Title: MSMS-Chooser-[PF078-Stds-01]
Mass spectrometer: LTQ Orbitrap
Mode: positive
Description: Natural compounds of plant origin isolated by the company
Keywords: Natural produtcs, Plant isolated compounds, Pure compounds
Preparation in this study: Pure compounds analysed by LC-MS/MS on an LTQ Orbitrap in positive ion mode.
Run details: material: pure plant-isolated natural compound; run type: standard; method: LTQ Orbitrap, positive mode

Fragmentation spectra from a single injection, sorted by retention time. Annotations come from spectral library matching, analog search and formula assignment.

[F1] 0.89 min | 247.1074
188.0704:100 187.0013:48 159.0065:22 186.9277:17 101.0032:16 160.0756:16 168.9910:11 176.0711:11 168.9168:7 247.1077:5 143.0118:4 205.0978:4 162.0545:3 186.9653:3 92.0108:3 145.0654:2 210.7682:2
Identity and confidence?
Composition C13H15N2O3+; not identified further. Confidence 0.96.
Peaks: 160.0756 = C10H10NO+ loss of C3H5NO2; 176.0711 = C10H10NO2+ loss of C3H5NO; 188.0704 = C11H10NO2+ loss of C2H5NO; 247.1077 = precursor
Ranked candidates for C13H16N2O4 [M+H-H2O]+: N-gamma-Acetyl-N-2-formyl-5-methoxykynurenamine, COc1ccc(NC=O)c(C(=O)CCNC(C)=O)c1, p=0.30; COc1ccc2c(c1)NC(=O)C2(O)CCNC(C)=O, p=0.04; COc1ccc2c(c1)C(O)(CCNC(C)=O)C(=O)N2 (in silico), p=0.03; something else, p=0.63

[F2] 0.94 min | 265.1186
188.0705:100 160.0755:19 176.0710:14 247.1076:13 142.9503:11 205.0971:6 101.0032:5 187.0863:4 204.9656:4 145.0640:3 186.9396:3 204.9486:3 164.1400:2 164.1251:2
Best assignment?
Ion C13H17N2O4+, likely [M+H]+ of C13H16N2O4; structure open. Confidence 0.95.
Peaks: 160.0755 = C10H10NO+; 176.0710 = C10H10NO2+ loss of C3H7NO2; 187.0863 = C11H11N2O+ loss of C2H6O3; 188.0705 = C11H10NO2+ loss of C2H7NO2; 205.0971 = C11H13N2O2+ loss of C2H4O2; 247.1076 = C13H15N2O3+ loss of H2O
Ranked candidates for C13H16N2O4 [M+H]+: COc1ccc2c(c1)NC(=O)C2(O)CCNC(C)=O, p=0.05; COc1ccc2c(c1)C(O)(CCNC(C)=O)C(=O)N2 (in silico), p=0.05; something else, p=0.90

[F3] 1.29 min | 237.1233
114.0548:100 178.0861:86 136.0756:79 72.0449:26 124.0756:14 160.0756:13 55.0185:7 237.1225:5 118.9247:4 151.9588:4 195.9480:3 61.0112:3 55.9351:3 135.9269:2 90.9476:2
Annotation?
Ion C12H17N2O3+, likely [M+H]+ of C12H16N2O3; structure open. Likely class: Organooxygen compounds. Confidence 1.00.
Peaks: 55.0185 = C3H3O+; 72.0449 = C3H6NO+; 114.0548 = C5H8NO2+; 124.0756 = C7H10NO+; 136.0756 = C8H10NO+; 160.0756 = C10H10NO+ loss of C2H7NO2; 178.0861 = C10H12NO2+ loss of C2H5NO; 237.1225 = precursor
Ranked candidates for C12H16N2O3 [M+H]+: N1-Acetyl-5-methoxykynuramine, COc1ccc(N)c(C(=O)CCNC(C)=O)c1, p=0.38; something else, p=0.62

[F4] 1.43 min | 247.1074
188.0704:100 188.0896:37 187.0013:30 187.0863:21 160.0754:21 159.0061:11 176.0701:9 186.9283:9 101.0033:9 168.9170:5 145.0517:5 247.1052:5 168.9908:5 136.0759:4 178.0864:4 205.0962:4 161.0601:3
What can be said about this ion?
Composition C13H15N2O3+; not identified further. Confidence 0.96.
Peaks: 136.0759 = C8H10NO+; 160.0754 = C10H10NO+ loss of C3H5NO2; 176.0701 = C10H10NO2+ loss of C3H5NO; 178.0864 = C10H12NO2+ loss of C3H3NO; 187.0863 = C11H11N2O+ loss of C2H4O2; 188.0704 = C11H10NO2+ loss of C2H5NO; 247.1052 = precursor
Ranked candidates for C13H16N2O4 [M+H-H2O]+: N-gamma-Acetyl-N-2-formyl-5-methoxykynurenamine, COc1ccc(NC=O)c(C(=O)CCNC(C)=O)c1, p=0.30; COc1ccc2c(c1)NC(=O)C2(O)CCNC(C)=O, p=0.04; COc1ccc2c(c1)C(O)(CCNC(C)=O)C(=O)N2 (in silico), p=0.03; something else, p=0.63

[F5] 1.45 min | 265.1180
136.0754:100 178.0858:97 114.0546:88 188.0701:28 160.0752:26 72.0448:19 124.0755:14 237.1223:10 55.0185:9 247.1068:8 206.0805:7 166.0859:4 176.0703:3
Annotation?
Putatively N-gamma-Acetyl-N-2-formyl-5-methoxykynurenamine (C13H16N2O4, [M+H]+): c1(C(=O)CCNC(C)=O)cc(OC)ccc1NC=O.
Peaks: 55.0185 = C3H3O+; 72.0448 = C3H6NO+; 114.0546 = C5H8NO2+ (*C(=O)CCNC(C)=O); 124.0755 = C7H10NO+; 136.0754 = C8H10NO+; 160.0752 = C10H10NO+; 166.0859 = C9H12NO2+ loss of C4H5NO2; 176.0703 = C10H10NO2+ loss of C3H7NO2; 178.0858 = C10H12NO2+ loss of C3H5NO2; 188.0701 = C11H10NO2+ loss of C2H7NO2; 206.0805 = C11H12NO3+ (*CCC(=O)c1cc(OC)ccc1NC=O); 237.1223 = C12H17N2O3+ loss of CO; 247.1068 = C13H15N2O3+ loss of H2O
